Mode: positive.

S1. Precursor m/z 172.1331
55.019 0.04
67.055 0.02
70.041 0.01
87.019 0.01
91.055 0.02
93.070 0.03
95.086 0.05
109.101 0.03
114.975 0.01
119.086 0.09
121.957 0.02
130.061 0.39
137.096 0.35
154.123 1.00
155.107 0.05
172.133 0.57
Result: Putatively gabapentin (C9H17NO2, [M+H]+): NCC1(CC(=O)O)CCCCC1. (Organic acids and derivatives > Carboxylic acids and derivatives). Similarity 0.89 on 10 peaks. Retention time: 7.3 min.
Peak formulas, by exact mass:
55.019 C3H3O+ (loss of C6H15NO)
67.055 C5H7+ (loss of C4H11NO2)
91.055 C7H7+ (loss of C2H11NO2)
93.070 C7H9+ (loss of C2H9NO2)
95.086 C7H11+ (loss of C2H7NO2)
109.101 C8H13+ (loss of CH5NO2)
119.086 C9H11+ (loss of 2 H2O + NH3)
137.096 C9H13O+ (loss of H2O + NH3)
154.123 C9H16NO+ (loss of H2O)
155.107 C9H15O2+ (loss of NH3)
172.133 C9H18NO2+ precursor

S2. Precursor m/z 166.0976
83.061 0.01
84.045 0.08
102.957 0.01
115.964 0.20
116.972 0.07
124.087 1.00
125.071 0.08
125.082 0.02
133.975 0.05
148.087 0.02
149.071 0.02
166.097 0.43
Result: C8H12N3O+; most likely C8H11N3O as [M+H]+. No structure assigned. Likely class: Organonitrogen compounds. (p = 0.96). Retention time: 7.3 min.
Ranked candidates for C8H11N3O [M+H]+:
N-(4,6-dimethylpyrimidin-2-yl)acetamide, CC(=O)Nc1nc(C)cc(C)n1 (0.05)
N-(2,5-dimethylpyrimidin-4-yl)acetamide, CC(=O)Nc1nc(C)ncc1C (in silico) (0.05)
not listed (0.90)
Peak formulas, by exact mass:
84.045 C4H6NO+ (loss of C4H6N2)
124.087 C6H10N3+ (loss of C2H2O)
125.071 C6H9N2O+ (loss of C2H3N)
166.097 C8H12N3O+ precursor

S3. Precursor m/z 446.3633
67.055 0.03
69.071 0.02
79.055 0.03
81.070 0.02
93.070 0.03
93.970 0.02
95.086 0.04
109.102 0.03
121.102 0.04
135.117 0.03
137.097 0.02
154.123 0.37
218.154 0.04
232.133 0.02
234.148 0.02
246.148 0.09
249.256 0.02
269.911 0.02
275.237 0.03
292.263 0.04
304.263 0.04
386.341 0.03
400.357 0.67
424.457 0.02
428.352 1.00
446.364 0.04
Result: Composition C28H48NO3+; not identified further. (p = 0.99). Retention time: 7.3 min.
Peak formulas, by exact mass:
95.086 C7H11+
154.123 C9H16NO+
400.357 C27H46NO+ (loss of CH2O2)
428.352 C28H46NO2+ (loss of H2O)
446.364 C28H48NO3+ precursor

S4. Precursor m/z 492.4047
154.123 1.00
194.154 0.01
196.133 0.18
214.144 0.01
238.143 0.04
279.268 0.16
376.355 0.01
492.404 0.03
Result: Best ion formula, uncertain: C30H54NO4+. (p = 0.76). Retention time: 7.4 min.
Peak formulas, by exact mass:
154.123 C9H16NO+
196.133 C11H18NO2+
279.268 C19H35O+
492.404 C30H54NO4+ precursor

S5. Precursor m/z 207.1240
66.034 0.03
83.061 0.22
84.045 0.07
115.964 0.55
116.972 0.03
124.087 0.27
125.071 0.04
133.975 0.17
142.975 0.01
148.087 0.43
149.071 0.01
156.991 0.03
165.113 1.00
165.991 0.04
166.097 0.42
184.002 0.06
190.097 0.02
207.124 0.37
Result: Composition C10H15N4O+; not identified further. (p = 0.95). Retention time: 7.5 min.
Peak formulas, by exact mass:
83.061 C4H7N2+ (loss of C6H8N2O)
84.045 C4H6NO+ (loss of C6H9N3)
124.087 C6H10N3+ (loss of C4H5NO)
125.071 C6H9N2O+ (loss of C4H6N2)
148.087 C8H10N3+ (loss of C2H5NO)
165.113 C8H13N4+ (loss of C2H2O)
166.097 C8H12N3O+ (loss of C2H3N)
207.124 C10H15N4O+ precursor

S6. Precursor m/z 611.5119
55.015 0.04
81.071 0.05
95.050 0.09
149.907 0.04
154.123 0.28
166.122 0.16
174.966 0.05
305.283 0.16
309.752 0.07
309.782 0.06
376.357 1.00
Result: Unknown. Retention time: 7.6 min.

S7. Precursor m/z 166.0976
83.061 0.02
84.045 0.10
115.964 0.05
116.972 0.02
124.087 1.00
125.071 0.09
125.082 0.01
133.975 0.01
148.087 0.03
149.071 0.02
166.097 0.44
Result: C8H12N3O+; most likely C8H11N3O as [M+H]+. No structure assigned. Likely class: Organonitrogen compounds. (p = 0.98). Retention time: 7.6 min.
Ranked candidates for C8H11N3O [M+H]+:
N-(4,6-dimethylpyrimidin-2-yl)acetamide, CC(=O)Nc1nc(C)cc(C)n1 (0.05)
N-(2,5-dimethylpyrimidin-4-yl)acetamide, CC(=O)Nc1nc(C)ncc1C (in silico) (0.05)
not listed (0.90)
Peak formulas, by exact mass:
84.045 C4H6NO+ (loss of C4H6N2)
124.087 C6H10N3+ (loss of C2H2O)
125.071 C6H9N2O+ (loss of C2H3N)
166.097 C8H12N3O+ precursor

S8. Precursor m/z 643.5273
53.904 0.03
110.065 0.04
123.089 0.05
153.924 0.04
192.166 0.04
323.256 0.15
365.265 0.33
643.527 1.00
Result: No confident match or formula. Retention time: 7.9 min.

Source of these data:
Species: Homo sapiens
Mass spectrometer: Q Exactive
Study design: Pilot study of an anti-inflammatory diet in patients with active rheumatoid arthritis. Plasma and fecal samples were collected from each patient at three time points (T1, T2, T3) during the diet. Food items and blanks were also run.
Sample metadata: method: C18 reverse phase, ESI positive, Q Exactive; extract: methanol-water (1:1); material: feces; clinical group: rheumatoid arthritis; treatment: anti-inflammatory diet; time: visit T3
Data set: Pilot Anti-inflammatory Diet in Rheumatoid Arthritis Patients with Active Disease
